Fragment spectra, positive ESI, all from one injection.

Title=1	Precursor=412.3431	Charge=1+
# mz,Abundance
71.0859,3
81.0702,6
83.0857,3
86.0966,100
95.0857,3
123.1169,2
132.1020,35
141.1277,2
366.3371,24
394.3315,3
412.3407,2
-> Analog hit: 3-hydroxyhexadecanoyl leucine | CCCCCCCCCCCCCC(O)CC(=O)NC(CC(C)C)C(=O)O | [M+H]+ | delta +26.0157 | +C2H2. So [M+H]+ of C24H45NO4. Most simply C2H2 more (two carbons and a double bond), position undetermined. The formula is firmer than the structure. Retention time: 7.4 min.
Annotated peaks: 71.0859 = C5H11+; 81.0702 = C6H9+; 83.0857 = C6H11+; 86.0966 = C5H12N+; 95.0857 = C7H11+; 123.1169 = C9H15+; 132.1020 = C6H14NO2+; 366.3371 = C23H44NO2+; 394.3315 = C24H44NO3+; 412.3407 = C24H46NO4+ (precursor)

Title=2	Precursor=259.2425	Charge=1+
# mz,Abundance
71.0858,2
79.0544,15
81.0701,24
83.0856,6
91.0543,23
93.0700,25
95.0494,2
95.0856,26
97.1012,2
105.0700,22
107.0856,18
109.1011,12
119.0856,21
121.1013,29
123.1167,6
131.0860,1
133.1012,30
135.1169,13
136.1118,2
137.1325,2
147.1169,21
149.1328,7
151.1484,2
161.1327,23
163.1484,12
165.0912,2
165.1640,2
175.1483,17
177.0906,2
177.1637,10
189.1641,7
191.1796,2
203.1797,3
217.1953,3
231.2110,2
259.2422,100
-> The ion is C19H31+. Retention time: 7.4 min.
Annotated peaks: 71.0858 = C5H11+; 79.0544 = C6H7+; 81.0701 = C6H9+; 83.0856 = C6H11+; 91.0543 = C7H7+; 93.0700 = C7H9+; 95.0856 = C7H11+; 97.1012 = C7H13+; 105.0700 = C8H9+; 107.0856 = C8H11+; 109.1011 = C8H13+; 119.0856 = C9H11+; 123.1167 = C9H15+; 131.0860 = C10H11+; 137.1325 = C10H17+; 147.1169 = C11H15+; 149.1328 = C11H17+; 151.1484 = C11H19+; 161.1327 = C12H17+; 163.1484 = C12H19+; 165.1640 = C12H21+; 175.1483 = C13H19+; 177.1637 = C13H21+; 189.1641 = C14H21+; 191.1796 = C14H23+; 203.1797 = C15H23+; 217.1953 = C16H25+; 231.2110 = C17H27+; 259.2422 = C19H31+ (precursor)

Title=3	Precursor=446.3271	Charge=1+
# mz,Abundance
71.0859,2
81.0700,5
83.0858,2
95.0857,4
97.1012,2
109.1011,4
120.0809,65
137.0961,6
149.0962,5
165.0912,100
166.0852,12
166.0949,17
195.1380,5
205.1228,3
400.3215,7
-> The ion is C27H44NO4+. Class: Carboxylic acids and derivatives. Retention time: 7.4 min.
Annotated peaks: 81.0700 = C6H9+; 95.0857 = C7H11+; 109.1011 = C8H13+; 120.0809 = C8H10N+; 137.0961 = C9H13O+; 149.0962 = C10H13O+; 165.0912 = C10H13O2+; 195.1380 = C12H19O2+; 400.3215 = C26H42NO2+

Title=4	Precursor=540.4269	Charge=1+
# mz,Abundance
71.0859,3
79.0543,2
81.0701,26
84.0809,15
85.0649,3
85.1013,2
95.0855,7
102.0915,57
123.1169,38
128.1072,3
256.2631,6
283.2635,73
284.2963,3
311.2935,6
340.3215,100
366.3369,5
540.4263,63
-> The ion is C31H58NO6+. Class: Fatty Acyls. Retention time: 7.5 min.
Annotated peaks: 81.0701 = C6H9+; 84.0809 = C5H10N+; 95.0855 = C7H11+; 102.0915 = C5H12NO+; 123.1169 = C9H15+; 256.2631 = C16H34NO+; 283.2635 = C18H35O2+; 340.3215 = C21H42NO2+; 366.3369 = C23H44NO2+; 540.4263 = C31H58NO6+ (precursor)

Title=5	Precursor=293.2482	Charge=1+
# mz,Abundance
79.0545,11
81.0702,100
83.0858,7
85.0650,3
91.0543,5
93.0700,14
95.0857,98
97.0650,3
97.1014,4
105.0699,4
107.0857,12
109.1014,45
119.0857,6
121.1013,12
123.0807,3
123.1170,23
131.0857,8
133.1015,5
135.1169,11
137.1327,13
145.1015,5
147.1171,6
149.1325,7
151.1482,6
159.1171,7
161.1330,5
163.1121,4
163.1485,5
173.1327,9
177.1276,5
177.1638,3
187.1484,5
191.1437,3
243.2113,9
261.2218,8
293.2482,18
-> Ion C19H33O2+, likely [M+H]+ of C19H32O2; structure open. Class: Fatty Acyls. Retention time: 7.5 min.
Annotated peaks: 79.0545 = C6H7+; 81.0702 = C6H9+; 83.0858 = C6H11+; 91.0543 = C7H7+; 93.0700 = C7H9+; 95.0857 = C7H11+; 97.1014 = C7H13+; 105.0699 = C8H9+; 107.0857 = C8H11+; 109.1014 = C8H13+; 119.0857 = C9H11+; 123.1170 = C9H15+; 131.0857 = C10H11+; 137.1327 = C10H17+; 145.1015 = C11H13+; 147.1171 = C11H15+; 149.1325 = C11H17+; 151.1482 = C11H19+; 159.1171 = C12H15+; 161.1330 = C12H17+; 163.1121 = C11H15O+; 163.1485 = C12H19+; 177.1276 = C12H17O+; 243.2113 = C18H27+; 261.2218 = C18H29O+; 293.2482 = C19H33O2+ (precursor)

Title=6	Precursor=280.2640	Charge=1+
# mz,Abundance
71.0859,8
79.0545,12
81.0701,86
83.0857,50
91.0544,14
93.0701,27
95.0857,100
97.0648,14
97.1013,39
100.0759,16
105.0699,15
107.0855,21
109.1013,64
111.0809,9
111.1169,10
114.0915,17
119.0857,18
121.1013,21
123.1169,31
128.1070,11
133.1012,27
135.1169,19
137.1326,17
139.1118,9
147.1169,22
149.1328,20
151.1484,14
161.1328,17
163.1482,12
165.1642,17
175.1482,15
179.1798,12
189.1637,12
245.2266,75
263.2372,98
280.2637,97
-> The ion is C18H34NO+. Class: Fatty Acyls. Retention time: 7.5 min.
Annotated peaks: 71.0859 = C5H11+; 79.0545 = C6H7+; 81.0701 = C6H9+; 83.0857 = C6H11+; 91.0544 = C7H7+; 93.0701 = C7H9+; 95.0857 = C7H11+; 97.0648 = C6H9O+; 97.1013 = C7H13+; 100.0759 = C5H10NO+; 105.0699 = C8H9+; 107.0855 = C8H11+; 109.1013 = C8H13+; 111.0809 = C7H11O+; 111.1169 = C8H15+; 114.0915 = C6H12NO+; 119.0857 = C9H11+; 123.1169 = C9H15+; 128.1070 = C7H14NO+; 137.1326 = C10H17+; 139.1118 = C9H15O+; 147.1169 = C11H15+; 149.1328 = C11H17+; 151.1484 = C11H19+; 163.1482 = C12H19+; 165.1642 = C12H21+; 179.1798 = C13H23+; 245.2266 = C18H29+; 263.2372 = C18H31O+; 280.2637 = C18H34NO+ (precursor)

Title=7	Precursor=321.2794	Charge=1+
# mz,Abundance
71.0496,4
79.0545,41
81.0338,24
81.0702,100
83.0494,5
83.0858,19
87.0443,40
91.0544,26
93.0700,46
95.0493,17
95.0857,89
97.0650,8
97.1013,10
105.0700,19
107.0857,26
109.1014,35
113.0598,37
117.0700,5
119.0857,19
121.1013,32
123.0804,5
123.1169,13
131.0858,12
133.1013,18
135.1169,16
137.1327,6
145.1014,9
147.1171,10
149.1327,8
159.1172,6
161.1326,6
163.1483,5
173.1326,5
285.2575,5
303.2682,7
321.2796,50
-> The ion is C21H37O2+. Retention time: 7.5 min.
Annotated peaks: 79.0545 = C6H7+; 81.0338 = C5H5O+; 81.0702 = C6H9+; 83.0494 = C5H7O+; 83.0858 = C6H11+; 87.0443 = C4H7O2+; 91.0544 = C7H7+; 93.0700 = C7H9+; 95.0493 = C6H7O+; 95.0857 = C7H11+; 97.0650 = C6H9O+; 97.1013 = C7H13+; 105.0700 = C8H9+; 107.0857 = C8H11+; 109.1014 = C8H13+; 113.0598 = C6H9O2+; 117.0700 = C9H9+; 119.0857 = C9H11+; 123.0804 = C8H11O+; 123.1169 = C9H15+; 131.0858 = C10H11+; 137.1327 = C10H17+; 145.1014 = C11H13+; 147.1171 = C11H15+; 149.1327 = C11H17+; 159.1172 = C12H15+; 161.1326 = C12H17+; 163.1483 = C12H19+; 173.1326 = C13H17+; 285.2575 = C21H33+; 303.2682 = C21H35O+; 321.2796 = C21H37O2+ (precursor)

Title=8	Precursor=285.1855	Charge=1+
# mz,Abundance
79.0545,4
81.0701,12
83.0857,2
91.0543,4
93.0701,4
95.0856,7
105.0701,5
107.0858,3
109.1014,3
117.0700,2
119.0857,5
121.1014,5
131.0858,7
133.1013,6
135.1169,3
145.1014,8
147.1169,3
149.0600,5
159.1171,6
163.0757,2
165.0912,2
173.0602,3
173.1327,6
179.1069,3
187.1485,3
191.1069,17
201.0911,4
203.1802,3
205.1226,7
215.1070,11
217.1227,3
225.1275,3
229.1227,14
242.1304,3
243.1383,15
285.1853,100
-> The ion is C19H25O2+. Retention time: 7.6 min.
Annotated peaks: 79.0545 = C6H7+; 81.0701 = C6H9+; 83.0857 = C6H11+; 91.0543 = C7H7+; 93.0701 = C7H9+; 95.0856 = C7H11+; 105.0701 = C8H9+; 107.0858 = C8H11+; 109.1014 = C8H13+; 117.0700 = C9H9+; 119.0857 = C9H11+; 131.0858 = C10H11+; 145.1014 = C11H13+; 147.1169 = C11H15+; 149.0600 = C9H9O2+; 159.1171 = C12H15+; 163.0757 = C10H11O2+; 165.0912 = C10H13O2+; 173.0602 = C11H9O2+; 173.1327 = C13H17+; 179.1069 = C11H15O2+; 187.1485 = C14H19+; 191.1069 = C12H15O2+; 201.0911 = C13H13O2+; 203.1802 = C15H23+; 205.1226 = C13H17O2+; 215.1070 = C14H15O2+; 217.1227 = C14H17O2+; 225.1275 = C16H17O+; 229.1227 = C15H17O2+; 242.1304 = C16H18O2+•; 243.1383 = C16H19O2+; 285.1853 = C19H25O2+ (precursor)

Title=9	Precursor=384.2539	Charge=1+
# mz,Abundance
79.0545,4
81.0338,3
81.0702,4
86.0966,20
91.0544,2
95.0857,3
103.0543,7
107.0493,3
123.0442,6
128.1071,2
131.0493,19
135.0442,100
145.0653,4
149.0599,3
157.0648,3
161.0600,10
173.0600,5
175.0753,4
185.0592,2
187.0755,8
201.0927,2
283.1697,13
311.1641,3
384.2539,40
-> C24H33NO3, seen as [M+H]+. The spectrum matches guineensine, CC(C)CNC(=O)C=CC=CCCCCCCC=Cc1ccc2c(c1)OCO2 (MSI level 2). Chain, branch and double-bond positions are not determined. Retention time: 7.6 min.
Annotated peaks: 79.0545 = C6H7+; 81.0338 = C5H5O+; 81.0702 = C6H9+; 86.0966 = C5H12N+; 91.0544 = C7H7+; 95.0857 = C7H11+; 103.0543 = C8H7+; 107.0493 = C7H7O+; 123.0442 = C7H7O2+; 128.1071 = C7H14NO+; 131.0493 = C9H7O+; 135.0442 = C8H7O2+; 145.0653 = C10H9O+; 149.0599 = C9H9O2+; 161.0600 = C10H9O2+; 173.0600 = C11H9O2+; 175.0753 = C11H11O2+; 185.0592 = C12H9O2+; 187.0755 = C12H11O2+; 283.1697 = C19H23O2+; 311.1641 = C20H23O3+; 384.2539 = C24H34NO3+ (precursor)

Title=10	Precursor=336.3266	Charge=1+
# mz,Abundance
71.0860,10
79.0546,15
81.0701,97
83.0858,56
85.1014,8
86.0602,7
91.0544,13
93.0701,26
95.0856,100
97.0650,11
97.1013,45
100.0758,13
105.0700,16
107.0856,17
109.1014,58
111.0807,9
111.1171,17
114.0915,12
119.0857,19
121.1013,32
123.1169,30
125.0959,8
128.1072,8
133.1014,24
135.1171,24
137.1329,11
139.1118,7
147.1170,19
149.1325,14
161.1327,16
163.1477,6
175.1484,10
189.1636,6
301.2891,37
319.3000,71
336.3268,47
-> Ion C22H42NO+, likely [M+H]+ of C22H41NO; structure open. Retention time: 7.6 min.
Annotated peaks: 71.0860 = C5H11+; 79.0546 = C6H7+; 81.0701 = C6H9+; 83.0858 = C6H11+; 85.1014 = C6H13+; 86.0602 = C4H8NO+; 91.0544 = C7H7+; 93.0701 = C7H9+; 95.0856 = C7H11+; 97.0650 = C6H9O+; 97.1013 = C7H13+; 100.0758 = C5H10NO+; 105.0700 = C8H9+; 107.0856 = C8H11+; 109.1014 = C8H13+; 111.0807 = C7H11O+; 111.1171 = C8H15+; 114.0915 = C6H12NO+; 119.0857 = C9H11+; 123.1169 = C9H15+; 125.0959 = C8H13O+; 128.1072 = C7H14NO+; 137.1329 = C10H17+; 139.1118 = C9H15O+; 147.1170 = C11H15+; 149.1325 = C11H17+; 161.1327 = C12H17+; 163.1477 = C12H19+; 175.1484 = C13H19+; 301.2891 = C22H37+; 319.3000 = C22H39O+; 336.3268 = C22H42NO+ (precursor)

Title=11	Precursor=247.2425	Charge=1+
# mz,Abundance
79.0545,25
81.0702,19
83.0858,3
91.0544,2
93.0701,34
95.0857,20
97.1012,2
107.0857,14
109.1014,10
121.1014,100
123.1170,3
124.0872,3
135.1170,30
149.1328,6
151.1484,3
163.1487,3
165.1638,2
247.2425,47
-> The ion is C18H31+. Retention time: 7.6 min.
Annotated peaks: 79.0545 = C6H7+; 81.0702 = C6H9+; 93.0701 = C7H9+; 95.0857 = C7H11+; 107.0857 = C8H11+; 109.1014 = C8H13+; 149.1328 = C11H17+; 247.2425 = C18H31+ (precursor)

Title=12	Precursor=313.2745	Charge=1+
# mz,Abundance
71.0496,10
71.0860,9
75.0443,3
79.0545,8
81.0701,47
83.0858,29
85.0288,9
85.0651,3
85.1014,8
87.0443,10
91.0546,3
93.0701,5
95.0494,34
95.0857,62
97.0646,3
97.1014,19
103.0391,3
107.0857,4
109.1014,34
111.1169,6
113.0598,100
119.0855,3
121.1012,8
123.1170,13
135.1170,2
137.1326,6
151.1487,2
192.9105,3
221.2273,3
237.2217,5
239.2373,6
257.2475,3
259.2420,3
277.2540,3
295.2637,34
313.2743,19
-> Ion C19H37O3+, likely [M+H]+ of C19H36O3; structure open. Retention time: 7.6 min.
Annotated peaks: 71.0496 = C4H7O+; 71.0860 = C5H11+; 79.0545 = C6H7+; 81.0701 = C6H9+; 83.0858 = C6H11+; 85.0288 = C4H5O2+; 85.1014 = C6H13+; 87.0443 = C4H7O2+; 93.0701 = C7H9+; 95.0494 = C6H7O+; 95.0857 = C7H11+; 97.1014 = C7H13+; 107.0857 = C8H11+; 109.1014 = C8H13+; 111.1169 = C8H15+; 113.0598 = C6H9O2+; 123.1170 = C9H15+; 137.1326 = C10H17+; 237.2217 = C16H29O+; 239.2373 = C16H31O+; 295.2637 = C19H35O2+; 313.2743 = C19H37O3+ (precursor)
Possible structures for C19H36O3 [M+H]+ (probability): CCCCCCCCCCCCCC=CC(=O)CC(O)CO (in silico): 0.16; none of these: 0.84

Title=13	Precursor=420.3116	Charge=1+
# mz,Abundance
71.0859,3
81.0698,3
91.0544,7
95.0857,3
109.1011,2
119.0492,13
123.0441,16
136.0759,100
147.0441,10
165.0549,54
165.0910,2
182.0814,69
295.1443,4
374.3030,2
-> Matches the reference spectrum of Tyr-C16:0. Formula C25H41NO4, ion [M+H]+, structure c1(CC(NC(=O)CCCCCCCCCCCCCCC)C(=O)O)ccc(O)cc1. Branching and double-bond position are not determined by this spectrum. Retention time: 7.7 min.
Annotated peaks: 71.0859 = C5H11+; 81.0698 = C6H9+; 91.0544 = C7H7+; 95.0857 = C7H11+; 109.1011 = C8H13+; 119.0492 = C8H7O+; 123.0441 = C7H7O2+; 136.0759 = C8H10NO+; 147.0441 = C9H7O2+; 165.0549 = C9H9O3+; 182.0814 = C9H12NO3+

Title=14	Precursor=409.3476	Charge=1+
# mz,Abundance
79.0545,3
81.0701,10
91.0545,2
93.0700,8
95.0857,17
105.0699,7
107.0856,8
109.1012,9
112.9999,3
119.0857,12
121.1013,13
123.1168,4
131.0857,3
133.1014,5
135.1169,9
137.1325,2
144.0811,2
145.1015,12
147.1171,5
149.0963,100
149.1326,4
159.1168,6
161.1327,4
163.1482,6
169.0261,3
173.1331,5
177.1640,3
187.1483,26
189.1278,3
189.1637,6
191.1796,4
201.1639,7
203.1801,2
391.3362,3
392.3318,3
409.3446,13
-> Ion formula probably C29H45O+. Retention time: 7.7 min.
Annotated peaks: 81.0701 = C6H9+; 93.0700 = C7H9+; 95.0857 = C7H11+; 105.0699 = C8H9+; 107.0856 = C8H11+; 109.1012 = C8H13+; 119.0857 = C9H11+; 123.1168 = C9H15+; 145.1015 = C11H13+; 147.1171 = C11H15+; 149.0963 = C10H13O+; 159.1168 = C12H15+; 161.1327 = C12H17+; 163.1482 = C12H19+; 173.1331 = C13H17+; 187.1483 = C14H19+; 189.1637 = C14H21+; 201.1639 = C15H21+; 409.3446 = C29H45O+ (precursor)

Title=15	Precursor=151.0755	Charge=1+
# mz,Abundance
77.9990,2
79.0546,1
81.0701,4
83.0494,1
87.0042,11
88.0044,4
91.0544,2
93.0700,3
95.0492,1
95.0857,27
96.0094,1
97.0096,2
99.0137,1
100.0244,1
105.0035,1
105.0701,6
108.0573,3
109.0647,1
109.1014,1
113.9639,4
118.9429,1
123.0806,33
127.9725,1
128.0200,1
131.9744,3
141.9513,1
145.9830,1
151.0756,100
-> The ion is C9H11O2+. Possibly formed in the source. Retention time: 7.8 min.
Annotated peaks: 79.0546 = C6H7+; 81.0701 = C6H9+; 83.0494 = C5H7O+; 91.0544 = C7H7+; 93.0700 = C7H9+; 95.0857 = C7H11+; 105.0701 = C8H9+; 123.0806 = C8H11O+; 151.0756 = C9H11O2+ (precursor)

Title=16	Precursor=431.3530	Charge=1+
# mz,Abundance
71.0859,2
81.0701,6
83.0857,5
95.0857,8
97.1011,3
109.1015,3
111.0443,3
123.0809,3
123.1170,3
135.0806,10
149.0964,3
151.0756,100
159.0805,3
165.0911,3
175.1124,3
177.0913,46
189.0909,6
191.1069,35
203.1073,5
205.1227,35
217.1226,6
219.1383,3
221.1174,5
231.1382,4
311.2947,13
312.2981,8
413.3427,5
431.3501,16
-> The ion is C28H47O3+. Class: Prenol lipids. Retention time: 7.8 min.
Annotated peaks: 81.0701 = C6H9+; 83.0857 = C6H11+; 95.0857 = C7H11+; 135.0806 = C9H11O+; 151.0756 = C9H11O2+; 177.0913 = C11H13O2+; 189.0909 = C12H13O2+; 191.1069 = C12H15O2+; 203.1073 = C13H15O2+; 205.1227 = C13H17O2+; 217.1226 = C14H17O2+; 221.1174 = C13H17O3+; 311.2947 = C20H39O2+; 413.3427 = C28H45O2+; 431.3501 = C28H47O3+ (precursor)

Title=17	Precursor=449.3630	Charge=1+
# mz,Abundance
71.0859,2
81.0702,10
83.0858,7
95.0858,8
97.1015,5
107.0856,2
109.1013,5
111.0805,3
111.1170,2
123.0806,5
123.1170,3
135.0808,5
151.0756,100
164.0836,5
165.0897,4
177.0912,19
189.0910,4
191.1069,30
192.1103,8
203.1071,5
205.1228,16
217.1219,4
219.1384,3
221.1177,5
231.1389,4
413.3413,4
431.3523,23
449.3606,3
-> The ion is C28H49O4+. Class: Prenol lipids. Retention time: 7.9 min.
Annotated peaks: 81.0702 = C6H9+; 83.0858 = C6H11+; 95.0858 = C7H11+; 97.1015 = C7H13+; 109.1013 = C8H13+; 123.0806 = C8H11O+; 135.0808 = C9H11O+; 151.0756 = C9H11O2+; 177.0912 = C11H13O2+; 191.1069 = C12H15O2+; 203.1071 = C13H15O2+; 205.1228 = C13H17O2+; 217.1219 = C14H17O2+; 221.1177 = C13H17O3+; 231.1389 = C15H19O2+; 431.3523 = C28H47O3+; 449.3606 = C28H49O4+ (precursor)

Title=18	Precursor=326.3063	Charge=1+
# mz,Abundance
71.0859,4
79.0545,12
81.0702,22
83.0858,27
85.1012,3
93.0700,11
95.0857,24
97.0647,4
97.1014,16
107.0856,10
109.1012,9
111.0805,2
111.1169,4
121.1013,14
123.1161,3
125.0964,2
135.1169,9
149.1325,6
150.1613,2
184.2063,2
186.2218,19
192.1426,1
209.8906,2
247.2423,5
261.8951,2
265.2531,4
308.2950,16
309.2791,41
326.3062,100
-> [M+H]+ of NAE 18:1, C20H39NO2. Retention time: 7.9 min.
Annotated peaks: 71.0859 = C5H11+; 79.0545 = C6H7+; 81.0702 = C6H9+; 83.0858 = C6H11+; 85.1012 = C6H13+; 93.0700 = C7H9+; 95.0857 = C7H11+; 97.0647 = C6H9O+; 97.1014 = C7H13+; 107.0856 = C8H11+; 109.1012 = C8H13+; 111.0805 = C7H11O+; 111.1169 = C8H15+; 123.1161 = C9H15+; 125.0964 = C8H13O+; 149.1325 = C11H17+; 184.2063 = C12H26N+; 186.2218 = C12H28N+; 247.2423 = C18H31+; 265.2531 = C18H33O+; 308.2950 = C20H38NO+; 309.2791 = C20H37O2+; 326.3062 = C20H40NO2+ (precursor)

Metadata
Organisms in the study include: Homo sapiens, Solanum lycopersicum
Instrument: Q Exactive
Group: mixture percent fecal 1_fecal 2_tomato_serum: 20_40_20_20
Method: C18-RTshift chromatography, positive mode, Q Exactive
Material: mixture of extracts
Extract: 70/30 methanol/water, SPE
Study: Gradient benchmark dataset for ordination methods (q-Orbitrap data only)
